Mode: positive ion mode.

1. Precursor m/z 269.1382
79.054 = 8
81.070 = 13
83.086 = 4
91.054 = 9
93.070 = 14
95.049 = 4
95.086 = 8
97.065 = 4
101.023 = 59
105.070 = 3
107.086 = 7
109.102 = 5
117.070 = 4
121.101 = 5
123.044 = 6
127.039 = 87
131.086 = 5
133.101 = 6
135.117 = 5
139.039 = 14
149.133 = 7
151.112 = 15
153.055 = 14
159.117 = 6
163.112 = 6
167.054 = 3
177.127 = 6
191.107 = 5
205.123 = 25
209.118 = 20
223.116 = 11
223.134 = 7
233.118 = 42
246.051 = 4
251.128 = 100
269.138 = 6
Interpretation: Composition C14H21O5+; not identified further. Retention 593 s.
Peak assignments: 269.138 C14H21O5+ precursor; 251.128 C14H19O4+ (loss of H2O); 233.118 C14H17O3+ (loss of 2 H2O); 223.134 C13H19O3+ (loss of CH2O2); 209.118 C12H17O3+ (loss of C2H4O2); 205.123 C13H17O2+ (loss of CH2O2 + H2O); 191.107 C12H15O2+ (loss of C2H6O3); 177.127 C12H17O+ (loss of C2H4O4); 163.112 C11H15O+; 159.117 C12H15+; 153.055 C8H9O3+; 151.112 C10H15O+; 149.133 C11H17+; 139.039 C7H7O3+; 135.117 C10H15+; 133.101 C10H13+; 131.086 C10H11+; 127.039 C6H7O3+; 123.044 C7H7O2+; 121.101 C9H13+; 109.102 C8H13+; 107.086 C8H11+; 101.023 C4H5O3+; 95.086 C7H11+; 93.070 C7H9+; 91.054 C7H7+; 83.086 C6H11+; 81.070 C6H9+; 79.054 C6H7+

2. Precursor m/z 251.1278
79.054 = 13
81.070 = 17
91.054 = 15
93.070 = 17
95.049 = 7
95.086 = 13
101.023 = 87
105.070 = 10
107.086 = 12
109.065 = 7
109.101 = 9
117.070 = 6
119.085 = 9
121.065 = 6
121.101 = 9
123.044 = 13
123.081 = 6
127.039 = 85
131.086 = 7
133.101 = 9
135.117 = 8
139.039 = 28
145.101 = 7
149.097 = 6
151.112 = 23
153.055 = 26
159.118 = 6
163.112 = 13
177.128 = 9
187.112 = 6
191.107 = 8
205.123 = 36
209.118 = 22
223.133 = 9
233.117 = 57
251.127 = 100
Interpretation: Composition C14H19O4+; not identified further. May be an in-source fragment of scan 1. Retention 593 s.
Peak assignments: 251.127 C14H19O4+ precursor; 233.117 C14H17O3+ (loss of H2O); 223.133 C13H19O3+ (loss of CO); 209.118 C12H17O3+ (loss of C2H2O); 205.123 C13H17O2+ (loss of CH2O2); 191.107 C12H15O2+ (loss of C2H4O2); 187.112 C13H15O+ (loss of CH2O2 + H2O); 177.128 C12H17O+ (loss of C2H2O3); 163.112 C11H15O+ (loss of C3H4O3); 159.118 C12H15+ (loss of C2H4O4); 153.055 C8H9O3+ (loss of C6H10O); 151.112 C10H15O+; 149.097 C10H13O+; 145.101 C11H13+; 139.039 C7H7O3+; 135.117 C10H15+; 133.101 C10H13+; 131.086 C10H11+; 127.039 C6H7O3+; 123.081 C8H11O+; 123.044 C7H7O2+; 121.101 C9H13+; 121.065 C8H9O+; 119.085 C9H11+; 117.070 C9H9+; 109.101 C8H13+; 109.065 C7H9O+; 107.086 C8H11+; 105.070 C8H9+; 101.023 C4H5O3+; 95.086 C7H11+; 95.049 C6H7O+; 93.070 C7H9+; 91.054 C7H7+; 81.070 C6H9+; 79.054 C6H7+

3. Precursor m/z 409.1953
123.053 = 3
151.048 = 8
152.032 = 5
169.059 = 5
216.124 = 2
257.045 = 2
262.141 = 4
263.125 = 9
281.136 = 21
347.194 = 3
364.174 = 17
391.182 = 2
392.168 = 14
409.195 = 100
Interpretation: C18H30N2NaO7+; most likely C18H30N2O7 as [M+Na]+. No structure assigned. Class: Carboxylic acids and derivatives. Retention 596 s.
Peak assignments: 409.195 C18H30N2NaO7+ precursor; 392.168 C18H27NNaO7+ (loss of NH3); 364.174 C17H27NNaO6+ (loss of CH3NO); 347.194 C17H28N2NaO4+ (loss of CH2O3); 262.141 C13H21NNaO3+; 216.124 C10H18NO4+; 169.059 C5H10N2NaO3+; 152.032 C5H7NNaO3+; 151.048 C5H8N2NaO2+; 123.053 C4H8N2NaO+

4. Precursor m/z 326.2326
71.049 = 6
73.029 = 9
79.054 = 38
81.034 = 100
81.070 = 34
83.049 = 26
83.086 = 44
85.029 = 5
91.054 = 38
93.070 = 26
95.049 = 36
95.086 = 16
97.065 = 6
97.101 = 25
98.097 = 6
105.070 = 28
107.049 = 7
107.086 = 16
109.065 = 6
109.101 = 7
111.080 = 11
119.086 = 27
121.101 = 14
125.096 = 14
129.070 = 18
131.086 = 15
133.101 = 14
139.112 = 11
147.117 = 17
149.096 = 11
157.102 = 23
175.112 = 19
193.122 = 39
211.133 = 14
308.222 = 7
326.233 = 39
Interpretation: Tentative composition C18H32NO4+. Retention 601 s.
Peak assignments: 326.233 C18H32NO4+ precursor; 308.222 C18H30NO3+ (loss of H2O); 211.133 C12H19O3+; 193.122 C12H17O2+; 175.112 C12H15O+; 157.102 C12H13+; 149.096 C10H13O+; 147.117 C11H15+; 139.112 C9H15O+; 133.101 C10H13+; 131.086 C10H11+; 129.070 C10H9+; 125.096 C8H13O+; 121.101 C9H13+; 119.086 C9H11+; 111.080 C7H11O+; 109.101 C8H13+; 109.065 C7H9O+; 107.086 C8H11+; 107.049 C7H7O+; 105.070 C8H9+; 98.097 C6H12N+; 97.101 C7H13+; 97.065 C6H9O+; 95.086 C7H11+; 95.049 C6H7O+; 93.070 C7H9+; 91.054 C7H7+; 85.029 C4H5O2+; 83.086 C6H11+; 83.049 C5H7O+; 81.070 C6H9+; 81.034 C5H5O+; 79.054 C6H7+; 73.029 C3H5O2+; 71.049 C4H7O+

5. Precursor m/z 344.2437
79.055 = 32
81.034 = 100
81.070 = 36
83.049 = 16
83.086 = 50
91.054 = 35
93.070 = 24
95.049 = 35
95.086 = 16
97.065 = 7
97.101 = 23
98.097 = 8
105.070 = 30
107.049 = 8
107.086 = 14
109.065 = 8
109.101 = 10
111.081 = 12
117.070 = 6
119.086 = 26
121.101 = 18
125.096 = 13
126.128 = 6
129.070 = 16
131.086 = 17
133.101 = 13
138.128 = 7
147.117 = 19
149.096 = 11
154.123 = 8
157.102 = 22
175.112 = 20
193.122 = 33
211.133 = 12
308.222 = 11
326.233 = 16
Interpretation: Tentative composition C18H34NO5+. Another ion of the same compound would help confirm this. Retention 601 s.
Peak assignments: 326.233 C18H32NO4+ (loss of H2O); 308.222 C18H30NO3+ (loss of 2 H2O); 211.133 C12H19O3+; 175.112 C12H15O+; 157.102 C12H13+; 154.123 C9H16NO+; 149.096 C10H13O+; 147.117 C11H15+; 138.128 C9H16N+; 133.101 C10H13+; 131.086 C10H11+; 129.070 C10H9+; 126.128 C8H16N+; 125.096 C8H13O+; 121.101 C9H13+; 119.086 C9H11+; 117.070 C9H9+; 111.081 C7H11O+; 109.101 C8H13+; 109.065 C7H9O+; 107.086 C8H11+; 107.049 C7H7O+; 105.070 C8H9+; 98.097 C6H12N+; 97.101 C7H13+; 97.065 C6H9O+; 95.086 C7H11+; 95.049 C6H7O+; 93.070 C7H9+; 91.054 C7H7+; 83.086 C6H11+; 83.049 C5H7O+; 81.070 C6H9+; 81.034 C5H5O+; 79.055 C6H7+

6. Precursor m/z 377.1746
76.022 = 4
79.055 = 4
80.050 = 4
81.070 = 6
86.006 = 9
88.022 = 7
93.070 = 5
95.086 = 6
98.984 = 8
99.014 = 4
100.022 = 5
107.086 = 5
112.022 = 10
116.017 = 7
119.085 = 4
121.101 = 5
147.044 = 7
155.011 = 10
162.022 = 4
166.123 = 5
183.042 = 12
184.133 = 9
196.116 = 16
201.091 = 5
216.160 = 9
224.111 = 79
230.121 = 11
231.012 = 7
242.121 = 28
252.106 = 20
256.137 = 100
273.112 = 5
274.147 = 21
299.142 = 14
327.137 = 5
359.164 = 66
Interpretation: C16H29N2O6S+; most likely C16H28N2O6S as [M+H]+. No structure assigned. Class: Carboxylic acids and derivatives. Retention 602 s.
Peak assignments: 359.164 C16H27N2O5S+ (loss of H2O); 327.137 C15H23N2O4S+ (loss of CH6O2); 299.142 C14H23N2O3S+ (loss of C2H6O3); 274.147 C13H24NO3S+; 273.112 C8H21N2O6S+; 256.137 C13H22NO2S+; 252.106 C13H18NO2S+; 242.121 C12H20NO2S+; 230.121 C11H20NO2S+; 224.111 C12H18NOS+; 216.160 C11H22NO3+; 201.091 C13H13O2+; 196.116 C11H18NS+; 184.133 C10H18NO2+; 166.123 C10H16NO+; 147.044 C9H7O2+; 121.101 C9H13+; 116.017 C4H6NOS+; 112.022 C5H6NS+; 107.086 C8H11+; 100.022 C4H6NS+; 95.086 C7H11+; 93.070 C7H9+; 88.022 C3H6NS+; 86.006 C3H4NS+; 81.070 C6H9+; 80.050 C5H6N+; 79.055 C6H7+
Possible structures for C16H28N2O6S [M+H]+ (probability): COC(=O)CCCCCCCC(O)C1NC(C(=O)NCC(=O)O)CS1 (in silico) (11%); none of these (89%)

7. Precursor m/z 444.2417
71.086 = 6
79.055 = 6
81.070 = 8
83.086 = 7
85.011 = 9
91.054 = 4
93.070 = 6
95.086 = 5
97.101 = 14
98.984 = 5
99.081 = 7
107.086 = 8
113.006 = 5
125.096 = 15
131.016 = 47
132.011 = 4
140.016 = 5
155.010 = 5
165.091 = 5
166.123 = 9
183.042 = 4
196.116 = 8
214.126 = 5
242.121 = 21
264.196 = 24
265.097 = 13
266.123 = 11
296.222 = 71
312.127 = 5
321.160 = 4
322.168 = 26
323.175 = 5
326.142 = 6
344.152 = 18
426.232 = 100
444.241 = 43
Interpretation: C22H38NO6S+; most likely C22H37NO6S as [M+H]+. No structure assigned. Retention 607 s.
Peak assignments: 444.241 C22H38NO6S+ precursor; 426.232 C22H36NO5S+ (loss of H2O); 344.152 C16H26NO5S+; 326.142 C16H24NO4S+; 322.168 C14H28NO5S+; 312.127 C15H22NO4S+; 296.222 C17H30NO3+; 264.196 C16H26NO2+; 242.121 C12H20NO2S+; 214.126 C11H20NOS+; 196.116 C11H18NS+; 166.123 C10H16NO+; 165.091 C10H13O2+; 140.016 C6H6NOS+; 132.011 C4H6NO2S+; 131.016 C5H7O2S+; 125.096 C8H13O+; 113.006 C5H5OS+; 107.086 C8H11+; 99.081 C6H11O+; 97.101 C7H13+; 95.086 C7H11+; 93.070 C7H9+; 91.054 C7H7+; 85.011 C4H5S+; 83.086 C6H11+; 81.070 C6H9+; 79.055 C6H7+; 71.086 C5H11+

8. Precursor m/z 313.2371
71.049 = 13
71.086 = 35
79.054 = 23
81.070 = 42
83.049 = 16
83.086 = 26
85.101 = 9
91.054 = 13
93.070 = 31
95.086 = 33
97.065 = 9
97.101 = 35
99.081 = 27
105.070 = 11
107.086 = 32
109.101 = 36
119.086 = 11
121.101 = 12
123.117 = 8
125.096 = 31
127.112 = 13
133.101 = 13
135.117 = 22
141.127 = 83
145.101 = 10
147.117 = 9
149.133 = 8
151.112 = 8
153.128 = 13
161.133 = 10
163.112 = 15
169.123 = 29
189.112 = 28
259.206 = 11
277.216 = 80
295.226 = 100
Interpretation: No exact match. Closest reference: 8-hydroxy-8-(3-octyloxiran-2-yl)octanoic acid, CCCCCCCCC1OC1C(O)CCCCCCC(=O)O ([M+H-H2O]+ 297.2424), shifted by +15.9949 (+O). That gives C18H33O4+. The link is tentative. Retention 622 s.
Peak assignments: 295.226 C18H31O3+ (loss of H2O); 277.216 C18H29O2+ (loss of 2 H2O); 259.206 C18H27O+ (loss of 3 H2O); 163.112 C11H15O+; 161.133 C12H17+; 153.128 C10H17O+; 151.112 C10H15O+; 149.133 C11H17+; 147.117 C11H15+; 141.127 C9H17O+; 135.117 C10H15+; 125.096 C8H13O+; 123.117 C9H15+; 121.101 C9H13+; 119.086 C9H11+; 109.101 C8H13+; 107.086 C8H11+; 105.070 C8H9+; 99.081 C6H11O+; 97.101 C7H13+; 97.065 C6H9O+; 95.086 C7H11+; 93.070 C7H9+; 85.101 C6H13+; 83.086 C6H11+; 83.049 C5H7O+; 81.070 C6H9+; 79.054 C6H7+; 71.086 C5H11+; 71.049 C4H7O+

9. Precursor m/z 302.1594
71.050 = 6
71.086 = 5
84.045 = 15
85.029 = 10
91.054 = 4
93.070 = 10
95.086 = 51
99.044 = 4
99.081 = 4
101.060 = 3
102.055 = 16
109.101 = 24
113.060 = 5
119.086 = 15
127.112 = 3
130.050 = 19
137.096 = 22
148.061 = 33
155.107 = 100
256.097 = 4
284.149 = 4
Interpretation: C14H24NO6+; most likely C14H23NO6 as [M+H]+. No structure assigned. Class: Carboxylic acids and derivatives. Retention 629 s.
Peak assignments: 155.107 C9H15O2+; 148.061 C5H10NO4+; 137.096 C9H13O+; 130.050 C5H8NO3+; 119.086 C9H11+; 113.060 C6H9O2+; 109.101 C8H13+; 102.055 C4H8NO2+; 99.081 C6H11O+; 99.044 C5H7O2+; 95.086 C7H11+; 93.070 C7H9+; 85.029 C4H5O2+; 84.045 C4H6NO+; 71.086 C5H11+; 71.050 C4H7O+

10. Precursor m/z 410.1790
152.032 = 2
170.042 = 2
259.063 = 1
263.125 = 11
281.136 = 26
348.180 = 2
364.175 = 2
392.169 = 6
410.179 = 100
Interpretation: C18H29NNaO8+; most likely C18H29NO8 as [M+Na]+. No structure assigned. Class: Carboxylic acids and derivatives. Retention 638 s.
Peak assignments: 410.179 C18H29NNaO8+ precursor; 392.169 C18H27NNaO7+ (loss of H2O); 364.175 C17H27NNaO6+ (loss of CH2O2); 348.180 C17H27NNaO5+ (loss of CH2O3); 281.136 C13H22NaO5+; 263.125 C13H20NaO4+; 170.042 C5H9NNaO4+; 152.032 C5H7NNaO3+

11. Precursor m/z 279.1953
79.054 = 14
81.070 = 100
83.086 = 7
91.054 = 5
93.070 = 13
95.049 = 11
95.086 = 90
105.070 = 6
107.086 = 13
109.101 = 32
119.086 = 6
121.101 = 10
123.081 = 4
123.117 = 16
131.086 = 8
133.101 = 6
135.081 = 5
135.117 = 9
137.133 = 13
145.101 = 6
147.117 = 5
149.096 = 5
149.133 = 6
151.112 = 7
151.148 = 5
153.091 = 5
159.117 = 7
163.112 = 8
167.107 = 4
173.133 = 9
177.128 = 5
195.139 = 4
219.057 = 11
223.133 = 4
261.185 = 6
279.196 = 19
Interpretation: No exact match. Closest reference: FA 17:2;O ([M+H-H2O]+ 265.2162), shifted by +13.9793 (+O -H2). Ion formula C17H27O3+. The formula is firmer than the structure. Retention 639 s.
Peak assignments: 279.196 C17H27O3+ precursor; 261.185 C17H25O2+ (loss of H2O); 177.128 C12H17O+; 173.133 C13H17+; 163.112 C11H15O+; 159.117 C12H15+; 151.148 C11H19+; 151.112 C10H15O+; 149.133 C11H17+; 149.096 C10H13O+; 147.117 C11H15+; 145.101 C11H13+; 137.133 C10H17+; 135.117 C10H15+; 135.081 C9H11O+; 133.101 C10H13+; 131.086 C10H11+; 123.117 C9H15+; 123.081 C8H11O+; 121.101 C9H13+; 119.086 C9H11+; 109.101 C8H13+; 107.086 C8H11+; 105.070 C8H9+; 95.086 C7H11+; 95.049 C6H7O+; 93.070 C7H9+; 91.054 C7H7+; 83.086 C6H11+; 81.070 C6H9+; 79.054 C6H7+

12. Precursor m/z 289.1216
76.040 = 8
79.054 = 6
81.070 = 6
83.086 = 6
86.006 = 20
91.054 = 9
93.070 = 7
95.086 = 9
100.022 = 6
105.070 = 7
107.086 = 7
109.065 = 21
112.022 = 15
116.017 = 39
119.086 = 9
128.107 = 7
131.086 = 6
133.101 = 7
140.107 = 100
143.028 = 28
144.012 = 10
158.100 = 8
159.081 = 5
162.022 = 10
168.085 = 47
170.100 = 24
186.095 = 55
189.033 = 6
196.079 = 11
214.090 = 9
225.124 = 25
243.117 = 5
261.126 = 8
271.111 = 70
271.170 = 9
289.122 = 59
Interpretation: Tentative composition C12H21N2O4S+. Retention 663 s.
Peak assignments: 289.122 C12H21N2O4S+ precursor; 271.111 C12H19N2O3S+ (loss of H2O); 261.126 C11H21N2O3S+ (loss of CO); 243.117 C11H19N2O2S+ (loss of CH2O2); 225.124 C11H17N2O3+ (loss of CH4OS); 214.090 C10H16NO2S+ (loss of C2H5NO2); 196.079 C10H14NOS+ (loss of C2H7NO3); 189.033 C6H9N2O3S+; 186.095 C9H16NOS+; 170.100 C9H16NS+; 168.085 C9H14NS+; 162.022 C5H8NO3S+; 159.081 C11H11O+; 158.100 C8H16NS+; 144.012 C5H6NO2S+; 143.028 C5H7N2OS+; 140.107 C8H14NO+; 133.101 C10H13+; 131.086 C10H11+; 128.107 C7H14NO+; 119.086 C9H11+; 116.017 C4H6NOS+; 112.022 C5H6NS+; 109.065 C7H9O+; 107.086 C8H11+; 105.070 C8H9+; 100.022 C4H6NS+; 95.086 C7H11+; 93.070 C7H9+; 91.054 C7H7+; 86.006 C3H4NS+; 83.086 C6H11+; 81.070 C6H9+; 79.054 C6H7+; 76.040 C2H6NO2+

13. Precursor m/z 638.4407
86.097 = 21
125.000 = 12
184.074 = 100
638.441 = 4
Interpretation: Composition C32H65NO9P+; not identified further. Class: Glycerophospholipids. Retention 670 s.
Peak assignments: 638.441 C32H65NO9P+ precursor; 184.074 C5H15NO4P+; 125.000 C2H6O4P+; 86.097 C5H12N+

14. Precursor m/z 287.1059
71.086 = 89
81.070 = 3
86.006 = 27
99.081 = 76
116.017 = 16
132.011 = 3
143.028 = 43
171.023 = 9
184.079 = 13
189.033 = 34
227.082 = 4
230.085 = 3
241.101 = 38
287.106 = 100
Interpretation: C12H19N2O4S+; most likely C12H18N2O4S as [M+H]+. No structure assigned. Retention 681 s.
Peak assignments: 287.106 C12H19N2O4S+ precursor; 241.101 C11H17N2O2S+ (loss of CH2O2); 189.033 C6H9N2O3S+ (loss of C6H10O); 184.079 C9H14NOS+; 171.023 C6H7N2O2S+; 143.028 C5H7N2OS+; 116.017 C4H6NOS+; 99.081 C6H11O+; 86.006 C3H4NS+; 71.086 C5H11+
Possible structures for C12H18N2O4S [M+H]+ (probability): CCCCCC(=O)C1=NC(C(=O)NCC(=O)O)CS1 (in silico) (12%); none of these (88%)

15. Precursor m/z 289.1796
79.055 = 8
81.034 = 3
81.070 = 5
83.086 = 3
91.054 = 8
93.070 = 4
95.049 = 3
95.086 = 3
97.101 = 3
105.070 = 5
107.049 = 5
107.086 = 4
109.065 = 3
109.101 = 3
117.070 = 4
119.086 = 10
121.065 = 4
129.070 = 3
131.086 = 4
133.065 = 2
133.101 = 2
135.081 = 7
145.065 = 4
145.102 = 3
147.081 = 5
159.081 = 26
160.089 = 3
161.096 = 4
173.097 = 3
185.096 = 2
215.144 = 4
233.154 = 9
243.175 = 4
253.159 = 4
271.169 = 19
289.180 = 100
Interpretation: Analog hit: Prostaglandin A1 | CCCCCC(O)C=CC1C=CC(=O)C1CCCCCCC(=O)O | [M+H-H2O]+ | delta -30.0470 | -C2H6. That gives C18H25O3+. The formula is firmer than the structure. Retention 710 s.
Peak assignments: 289.180 C18H25O3+ precursor; 271.169 C18H23O2+ (loss of H2O); 253.159 C18H21O+ (loss of 2 H2O); 243.175 C17H23O+ (loss of CH2O2); 173.097 C12H13O+; 161.096 C11H13O+; 159.081 C11H11O+; 147.081 C10H11O+; 145.102 C11H13+; 145.065 C10H9O+; 135.081 C9H11O+; 133.101 C10H13+; 133.065 C9H9O+; 131.086 C10H11+; 129.070 C10H9+; 121.065 C8H9O+; 119.086 C9H11+; 117.070 C9H9+; 109.101 C8H13+; 109.065 C7H9O+; 107.086 C8H11+; 107.049 C7H7O+; 105.070 C8H9+; 95.086 C7H11+; 95.049 C6H7O+; 93.070 C7H9+; 91.054 C7H7+; 83.086 C6H11+; 81.070 C6H9+; 79.055 C6H7+

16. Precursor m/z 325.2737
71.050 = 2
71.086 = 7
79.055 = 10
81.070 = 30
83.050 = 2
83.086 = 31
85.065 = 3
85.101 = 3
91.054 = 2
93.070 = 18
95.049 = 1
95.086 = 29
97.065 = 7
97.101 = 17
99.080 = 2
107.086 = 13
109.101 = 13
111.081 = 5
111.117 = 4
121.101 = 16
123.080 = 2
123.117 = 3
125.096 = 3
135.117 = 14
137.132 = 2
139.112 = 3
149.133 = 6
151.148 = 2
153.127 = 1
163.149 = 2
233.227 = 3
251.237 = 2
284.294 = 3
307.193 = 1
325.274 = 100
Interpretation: Composition C20H37O3+; not identified further. Class: Glycerolipids. Retention 734 s.
Peak assignments: 325.274 C20H37O3+ precursor; 251.237 C17H31O+ (loss of C3H6O2); 233.227 C17H29+ (loss of C3H8O3); 163.149 C12H19+; 153.127 C10H17O+; 151.148 C11H19+; 149.133 C11H17+; 139.112 C9H15O+; 137.132 C10H17+; 135.117 C10H15+; 125.096 C8H13O+; 123.117 C9H15+; 123.080 C8H11O+; 121.101 C9H13+; 111.117 C8H15+; 111.081 C7H11O+; 109.101 C8H13+; 107.086 C8H11+; 99.080 C6H11O+; 97.101 C7H13+; 97.065 C6H9O+; 95.086 C7H11+; 93.070 C7H9+; 91.054 C7H7+; 85.101 C6H13+; 85.065 C5H9O+; 83.086 C6H11+; 83.050 C5H7O+; 81.070 C6H9+; 79.055 C6H7+; 71.086 C5H11+; 71.050 C4H7O+

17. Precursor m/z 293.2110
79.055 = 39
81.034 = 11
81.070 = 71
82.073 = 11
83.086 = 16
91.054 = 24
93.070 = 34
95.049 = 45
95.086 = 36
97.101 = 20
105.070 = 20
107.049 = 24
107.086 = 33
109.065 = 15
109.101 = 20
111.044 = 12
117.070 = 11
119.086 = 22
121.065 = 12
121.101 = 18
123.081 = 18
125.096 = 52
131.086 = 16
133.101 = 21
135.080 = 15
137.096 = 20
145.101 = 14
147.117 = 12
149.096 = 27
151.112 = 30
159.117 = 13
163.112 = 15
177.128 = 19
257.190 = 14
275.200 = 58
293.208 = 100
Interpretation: [M+H-2H2O]+ of FA 18:2;O3, C18H32O5; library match, given at the level the spectrum supports. Belongs to fatty acid. Retention 736 s.
Peak assignments: 275.200 C18H27O2+ (loss of H2O); 257.190 C18H25O+ (loss of 2 H2O); 163.112 C11H15O+; 159.117 C12H15+; 151.112 C10H15O+; 149.096 C10H13O+; 147.117 C11H15+; 145.101 C11H13+; 137.096 C9H13O+; 135.080 C9H11O+; 133.101 C10H13+; 131.086 C10H11+; 125.096 C8H13O+; 123.081 C8H11O+; 121.101 C9H13+; 121.065 C8H9O+; 119.086 C9H11+; 117.070 C9H9+; 109.101 C8H13+; 109.065 C7H9O+; 107.086 C8H11+; 107.049 C7H7O+; 105.070 C8H9+; 97.101 C7H13+; 95.086 C7H11+; 95.049 C6H7O+; 93.070 C7H9+; 91.054 C7H7+; 83.086 C6H11+; 81.070 C6H9+; 79.055 C6H7+

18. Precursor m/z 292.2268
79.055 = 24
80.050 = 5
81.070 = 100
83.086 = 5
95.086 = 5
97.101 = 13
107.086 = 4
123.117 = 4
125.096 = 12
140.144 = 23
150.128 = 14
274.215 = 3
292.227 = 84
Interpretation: Tentative composition C18H30NO2+. Retention 736 s.
Peak assignments: 292.227 C18H30NO2+ precursor; 150.128 C10H16N+; 140.144 C9H18N+; 125.096 C8H13O+; 123.117 C9H15+; 107.086 C8H11+; 97.101 C7H13+; 95.086 C7H11+; 83.086 C6H11+; 81.070 C6H9+; 80.050 C5H6N+; 79.055 C6H7+

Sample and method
Species: Solanum lycopersicum
MS platform: Q Exactive
Method: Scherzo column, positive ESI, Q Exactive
Extract: methanol-water (1:1)
Material: Seed
Data set: Tomato Endophyte Positive Mode
Repository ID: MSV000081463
